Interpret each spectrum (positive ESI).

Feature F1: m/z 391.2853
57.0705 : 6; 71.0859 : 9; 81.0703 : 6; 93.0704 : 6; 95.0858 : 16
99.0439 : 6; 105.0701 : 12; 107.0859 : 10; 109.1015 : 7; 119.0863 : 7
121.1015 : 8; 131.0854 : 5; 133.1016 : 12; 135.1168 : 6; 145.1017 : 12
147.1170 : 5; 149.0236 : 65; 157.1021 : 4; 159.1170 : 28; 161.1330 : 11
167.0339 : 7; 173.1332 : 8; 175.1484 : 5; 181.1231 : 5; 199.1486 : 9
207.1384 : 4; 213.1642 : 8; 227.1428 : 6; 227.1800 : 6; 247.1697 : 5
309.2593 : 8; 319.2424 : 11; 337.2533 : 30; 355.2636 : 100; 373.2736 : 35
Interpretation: Composition C24H39O4+; not identified further. Class: Steroids and steroid derivatives. Estimated probability 1.00. Elutes at 7.6 min.
Fragment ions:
373.2736: C24H37O3+ loss of H2O
355.2636: C24H35O2+ loss of 2 H2O
337.2533: C24H33O+ loss of 3 H2O
319.2424: C24H31+ loss of H8O4
309.2593: C23H33+ loss of CH6O4
247.1697: C16H23O2+
227.1800: C17H23+
213.1642: C16H21+
207.1384: C13H19O2+
199.1486: C15H19+
181.1231: C11H17O2+
175.1484: C13H19+
173.1332: C13H17+
167.0339: C8H7O4+
161.1330: C12H17+
159.1170: C12H15+
157.1021: C12H13+
149.0236: C8H5O3+
147.1170: C11H15+
145.1017: C11H13+
135.1168: C10H15+
133.1016: C10H13+
131.0854: C10H11+
121.1015: C9H13+
119.0863: C9H11+
109.1015: C8H13+
107.0859: C8H11+
105.0701: C8H9+
99.0439: C5H7O2+
95.0858: C7H11+
93.0704: C7H9+
81.0703: C6H9+
71.0859: C5H11+
57.0705: C4H9+

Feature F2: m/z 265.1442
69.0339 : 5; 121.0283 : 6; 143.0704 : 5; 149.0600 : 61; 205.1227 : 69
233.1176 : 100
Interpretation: Likely formula C15H20O4 ([M+H]+, ion C15H21O4+). Class: Organooxygen compounds. Estimated probability 1.00. Elutes at 7.6 min.
Candidates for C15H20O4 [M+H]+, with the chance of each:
methyl 6-(4-ethoxyphenyl)-6-oxohexanoate, CCOc1ccc(C(=O)CCCCC(=O)OC)cc1, p=0.44
other, p=0.56
Fragment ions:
233.1176: C14H17O3+ loss of CH4O
205.1227: C13H17O2+ loss of C2H4O2
149.0600: C9H9O2+
143.0704: C7H11O3+
121.0283: C7H5O2+
69.0339: C4H5O+

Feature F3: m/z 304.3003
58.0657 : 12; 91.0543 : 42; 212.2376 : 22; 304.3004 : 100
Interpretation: [M]+ of C21H38N: Benzododecinium, CCCCCCCCCCCC[N+](C)(C)Cc1ccccc1, or an isomer much like it. Class: Benzene and substituted derivatives. Estimated probability 0.97. Elutes at 7.7 min.
Candidates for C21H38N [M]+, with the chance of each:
Benzododecinium, CCCCCCCCCCCC[N+](C)(C)Cc1ccccc1, p=0.97
other, p=0.03
Fragment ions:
304.3004: precursor
212.2376: C14H30N+ loss of C7H8
91.0543: C7H7+
58.0657: C3H8N+

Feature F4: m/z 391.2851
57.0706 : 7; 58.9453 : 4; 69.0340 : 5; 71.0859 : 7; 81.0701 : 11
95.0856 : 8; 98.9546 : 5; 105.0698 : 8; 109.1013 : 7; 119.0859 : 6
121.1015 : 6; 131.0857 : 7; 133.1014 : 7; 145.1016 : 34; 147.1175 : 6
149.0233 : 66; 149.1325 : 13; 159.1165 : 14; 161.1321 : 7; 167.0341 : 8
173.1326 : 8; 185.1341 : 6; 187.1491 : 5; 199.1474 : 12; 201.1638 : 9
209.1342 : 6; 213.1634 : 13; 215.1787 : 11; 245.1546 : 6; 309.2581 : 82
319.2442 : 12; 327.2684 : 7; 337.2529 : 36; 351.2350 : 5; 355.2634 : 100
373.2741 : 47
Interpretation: Level 2: 12-Ketolithocholic acid | C24H38O4 | [M+H]+ | CC(CCC(=O)O)C1CCC2C3CCC4CC(O)CCC4(C)C3CC(=O)C12C. Belongs to Lipids and lipid-like molecules > Steroids and steroid derivatives. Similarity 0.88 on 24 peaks. Elutes at 7.7 min.
Fragment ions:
373.2741: C24H37O3+ loss of H2O
355.2634: C24H35O2+ loss of 2 H2O
337.2529: C24H33O+ loss of 3 H2O
327.2684: C23H35O+ loss of CH2O2 + H2O
309.2581: C23H33+ loss of CH6O4
245.1546: C16H21O2+
213.1634: C16H21+
201.1638: C15H21+
173.1326: C13H17+
167.0341: C8H7O4+
161.1321: C12H17+
159.1165: C12H15+
149.1325: C11H17+
149.0233: C8H5O3+
147.1175: C11H15+
145.1016: C11H13+
133.1014: C10H13+
121.1015: C9H13+
119.0859: C9H11+
109.1013: C8H13+
105.0698: C8H9+
95.0856: C7H11+
81.0701: C6H9+

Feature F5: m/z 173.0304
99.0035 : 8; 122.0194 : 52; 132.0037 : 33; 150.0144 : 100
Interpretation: No annotation. Elutes at 7.7 min.

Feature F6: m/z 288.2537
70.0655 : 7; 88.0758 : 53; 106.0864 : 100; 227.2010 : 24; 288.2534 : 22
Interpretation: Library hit: Lauryl diethanolamide; C16H33NO3; [M+H]+; CCCCCCCCCCCC(=O)N(CCO)CCO. Chain isomers are possible. Class: Lipids and lipid-like molecules / Fatty Acyls. Elutes at 7.8 min.
Fragment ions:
288.2534: precursor
227.2010: C14H27O2+ loss of C2H7NO
106.0864: C4H12NO2+
88.0758: C4H10NO+
70.0655: C4H8N+

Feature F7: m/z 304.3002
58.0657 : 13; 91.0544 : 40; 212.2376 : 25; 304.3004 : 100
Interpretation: Composition C21H38N+; not identified further. Class: Benzene and substituted derivatives. Estimated probability 1.00. Elutes at 7.8 min.
Fragment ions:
304.3004: precursor
212.2376: C14H30N+ loss of C7H8
91.0544: C7H7+
58.0657: C3H8N+

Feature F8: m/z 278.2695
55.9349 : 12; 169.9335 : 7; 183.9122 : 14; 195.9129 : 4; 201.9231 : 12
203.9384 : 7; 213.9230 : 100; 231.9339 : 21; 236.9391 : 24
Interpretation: Unassigned. Elutes at 8.1 min.

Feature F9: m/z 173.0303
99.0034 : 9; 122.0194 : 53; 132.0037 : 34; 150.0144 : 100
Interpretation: Unassigned. Elutes at 8.2 min.

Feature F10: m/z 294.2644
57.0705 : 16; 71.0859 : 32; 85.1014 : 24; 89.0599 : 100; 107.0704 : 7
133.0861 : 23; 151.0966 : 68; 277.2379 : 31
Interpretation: Likely formula C15H32O4 ([M+NH4]+, ion C15H36NO4+). Class: Organooxygen compounds. Estimated probability 0.97. Elutes at 8.2 min.
Candidates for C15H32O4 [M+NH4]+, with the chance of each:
2-[2-(2-nonoxyethoxy)ethoxy]ethanol, CCCCCCCCCOCCOCCOCCO, p=0.49
2-[2-[2-(7-methyloctoxy)ethoxy]ethoxy]ethanol, CC(C)CCCCCCOCCOCCOCCO, p=0.04
2-[2-[2-(6-methyloctoxy)ethoxy]ethoxy]ethanol, CCC(C)CCCCCOCCOCCOCCO, p=0.04
other, p=0.43
Fragment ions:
277.2379: C15H33O4+ loss of NH3
151.0966: C6H15O4+
107.0704: C4H11O3+
85.1014: C6H13+
71.0859: C5H11+
57.0705: C4H9+

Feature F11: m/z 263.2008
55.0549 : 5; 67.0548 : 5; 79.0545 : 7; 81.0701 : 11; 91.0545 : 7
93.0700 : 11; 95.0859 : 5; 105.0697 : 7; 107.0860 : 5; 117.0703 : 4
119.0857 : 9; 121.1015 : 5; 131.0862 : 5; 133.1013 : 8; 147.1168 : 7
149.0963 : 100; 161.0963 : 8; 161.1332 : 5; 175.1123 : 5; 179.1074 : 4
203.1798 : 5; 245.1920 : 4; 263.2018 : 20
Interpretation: Composition C17H27O2+; not identified further. Estimated probability 1.00. Elutes at 8.3 min.
Fragment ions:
263.2018: precursor
203.1798: C15H23+ loss of C2H4O2
179.1074: C11H15O2+ loss of C6H12
175.1123: C12H15O+ loss of C5H12O
161.1332: C12H17+
161.0963: C11H13O+
149.0963: C10H13O+
147.1168: C11H15+
133.1013: C10H13+
131.0862: C10H11+
121.1015: C9H13+
119.0857: C9H11+
117.0703: C9H9+
107.0860: C8H11+
105.0697: C8H9+
95.0859: C7H11+
93.0700: C7H9+
91.0545: C7H7+
81.0701: C6H9+
79.0545: C6H7+
67.0548: C5H7+
55.0549: C4H7+

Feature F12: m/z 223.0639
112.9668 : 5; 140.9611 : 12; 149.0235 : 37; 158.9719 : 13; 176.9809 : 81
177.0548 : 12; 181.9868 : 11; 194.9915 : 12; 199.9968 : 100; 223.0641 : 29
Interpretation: Not annotated. Elutes at 8.3 min.

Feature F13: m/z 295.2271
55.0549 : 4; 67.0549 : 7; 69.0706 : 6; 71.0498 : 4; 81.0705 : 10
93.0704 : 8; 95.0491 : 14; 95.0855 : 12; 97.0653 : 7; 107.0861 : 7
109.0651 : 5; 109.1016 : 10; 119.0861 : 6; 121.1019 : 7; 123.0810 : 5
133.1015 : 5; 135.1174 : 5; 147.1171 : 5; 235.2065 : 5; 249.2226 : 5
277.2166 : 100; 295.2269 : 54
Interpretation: Composition C18H31O3+; not identified further. Estimated probability 1.00. Elutes at 8.4 min.
Candidates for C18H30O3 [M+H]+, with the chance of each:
13-(3-oxocyclopenten-1-yl)tridecanoic acid, O=C(O)CCCCCCCCCCCCC1=CC(=O)CC1, p=0.36
16-(oxiren-2-yl)hexadec-15-enoic acid, O=C(O)CCCCCCCCCCCCCC=CC1=CO1, p=0.04
other, p=0.60
Fragment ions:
295.2269: precursor
277.2166: C18H29O2+ loss of H2O
249.2226: C17H29O+ loss of CH2O2
235.2065: C16H27O+ loss of C2H4O2
147.1171: C11H15+
135.1174: C10H15+
133.1015: C10H13+
123.0810: C8H11O+
121.1019: C9H13+
119.0861: C9H11+
109.1016: C8H13+
109.0651: C7H9O+
107.0861: C8H11+
97.0653: C6H9O+
95.0855: C7H11+
95.0491: C6H7O+
93.0704: C7H9+
81.0705: C6H9+
71.0498: C4H7O+
69.0706: C5H9+
67.0549: C5H7+
55.0549: C4H7+

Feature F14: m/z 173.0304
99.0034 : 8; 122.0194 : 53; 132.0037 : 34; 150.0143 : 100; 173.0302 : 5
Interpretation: No annotation. Elutes at 8.4 min.

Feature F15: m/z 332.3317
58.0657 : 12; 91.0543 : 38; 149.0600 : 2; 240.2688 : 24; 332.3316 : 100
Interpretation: [M]+ of C23H42N: Benzyl-dimethyl-tetradecylammonium, CCCCCCCCCCCCCC[N+](C)(C)Cc1ccccc1, or an isomer much like it. Class: Benzene and substituted derivatives. Estimated probability 0.97. Elutes at 8.5 min.
Candidates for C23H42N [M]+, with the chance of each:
Benzyl-dimethyl-tetradecylammonium, CCCCCCCCCCCCCC[N+](C)(C)Cc1ccccc1, p=0.97
other, p=0.03
Fragment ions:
332.3316: precursor
240.2688: C16H34N+ loss of C7H8
91.0543: C7H7+
58.0657: C3H8N+

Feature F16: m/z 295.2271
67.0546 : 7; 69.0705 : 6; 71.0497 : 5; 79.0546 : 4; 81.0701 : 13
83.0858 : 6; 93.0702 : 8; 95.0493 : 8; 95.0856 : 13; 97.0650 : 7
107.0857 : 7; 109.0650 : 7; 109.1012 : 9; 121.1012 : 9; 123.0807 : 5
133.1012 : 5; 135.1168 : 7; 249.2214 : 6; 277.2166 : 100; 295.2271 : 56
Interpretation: Composition C18H31O3+; not identified further. Estimated probability 1.00. Elutes at 8.5 min.
Fragment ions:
295.2271: precursor
277.2166: C18H29O2+ loss of H2O
249.2214: C17H29O+ loss of CH2O2
135.1168: C10H15+
133.1012: C10H13+
123.0807: C8H11O+
121.1012: C9H13+
109.1012: C8H13+
109.0650: C7H9O+
107.0857: C8H11+
97.0650: C6H9O+
95.0856: C7H11+
95.0493: C6H7O+
93.0702: C7H9+
83.0858: C6H11+
81.0701: C6H9+
79.0546: C6H7+
71.0497: C4H7O+
69.0705: C5H9+
67.0546: C5H7+

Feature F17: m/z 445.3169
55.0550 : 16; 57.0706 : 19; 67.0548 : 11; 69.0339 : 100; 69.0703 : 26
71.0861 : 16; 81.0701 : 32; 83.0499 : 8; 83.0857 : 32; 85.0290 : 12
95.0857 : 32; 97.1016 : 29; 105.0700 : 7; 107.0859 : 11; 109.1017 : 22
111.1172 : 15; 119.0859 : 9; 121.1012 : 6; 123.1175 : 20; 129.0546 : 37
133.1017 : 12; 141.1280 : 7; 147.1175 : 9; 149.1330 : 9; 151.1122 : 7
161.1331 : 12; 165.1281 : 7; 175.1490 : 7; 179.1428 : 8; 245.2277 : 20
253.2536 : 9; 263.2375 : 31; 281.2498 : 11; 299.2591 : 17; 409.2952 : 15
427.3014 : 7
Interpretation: Composition C24H45O7+; not identified further. Estimated probability 0.91. Elutes at 8.5 min.
Fragment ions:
409.2952: C24H41O5+ loss of 2 H2O
299.2591: C18H35O3+
263.2375: C18H31O+
253.2536: C17H33O+
179.1428: C12H19O+
175.1490: C13H19+
165.1281: C11H17O+
161.1331: C12H17+
151.1122: C10H15O+
149.1330: C11H17+
147.1175: C11H15+
141.1280: C9H17O+
133.1017: C10H13+
129.0546: C6H9O3+
123.1175: C9H15+
121.1012: C9H13+
119.0859: C9H11+
111.1172: C8H15+
109.1017: C8H13+
107.0859: C8H11+
105.0700: C8H9+
97.1016: C7H13+
95.0857: C7H11+
85.0290: C4H5O2+
83.0857: C6H11+
83.0499: C5H7O+
81.0701: C6H9+
71.0861: C5H11+
69.0703: C5H9+
69.0339: C4H5O+
67.0548: C5H7+
57.0706: C4H9+
55.0550: C4H7+

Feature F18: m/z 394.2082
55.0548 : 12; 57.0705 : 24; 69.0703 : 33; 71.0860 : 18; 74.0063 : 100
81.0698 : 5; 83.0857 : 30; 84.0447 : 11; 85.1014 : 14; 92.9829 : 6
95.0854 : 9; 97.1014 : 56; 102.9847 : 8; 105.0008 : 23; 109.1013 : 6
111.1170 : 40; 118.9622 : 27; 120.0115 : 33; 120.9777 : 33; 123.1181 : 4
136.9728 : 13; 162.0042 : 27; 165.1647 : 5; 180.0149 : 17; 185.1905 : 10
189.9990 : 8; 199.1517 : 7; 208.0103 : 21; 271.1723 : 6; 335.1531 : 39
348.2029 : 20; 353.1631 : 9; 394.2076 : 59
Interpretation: Likely formula C18H35NO4S2 ([M+H]+, ion C18H36NO4S2+). Class: Carboxylic acids and derivatives. Estimated probability 0.97. Elutes at 8.5 min.
Candidates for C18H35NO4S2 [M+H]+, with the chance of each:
CCCCCCCCCCCCOC(=O)CCSSCC(N)C(=O)O (in silico), p=0.20
other, p=0.80
Fragment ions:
394.2076: precursor
348.2029: C17H34NO2S2+ loss of CH2O2
271.1723: C15H27O2S+
208.0103: C6H10NO3S2+
199.1517: C12H23S+
189.9990: C6H8NO2S2+
185.1905: C12H25O+
180.0149: C5H10NO2S2+
165.1647: C12H21+
162.0042: C5H8NOS2+
136.9728: C3H5O2S2+
120.9777: C3H5OS2+
120.0115: C3H6NO2S+
118.9622: C3H3OS2+
111.1170: C8H15+
109.1013: C8H13+
105.0008: C3H5O2S+
102.9847: C3H3O2S+
97.1014: C7H13+
95.0854: C7H11+
92.9829: C2H5S2+
85.1014: C6H13+
84.0447: C4H6NO+
83.0857: C6H11+
81.0698: C6H9+
74.0063: C2H4NS+
71.0860: C5H11+
69.0703: C5H9+
57.0705: C4H9+
55.0548: C4H7+

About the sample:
Sample origin: Mus musculus
Instrument: Q Exactive
Preparation in this study: Microflow LC on a Q Exactive.
Study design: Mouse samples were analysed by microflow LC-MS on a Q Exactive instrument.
Method: microflow LC, Q Exactive
Title: 07192021 samples QE data
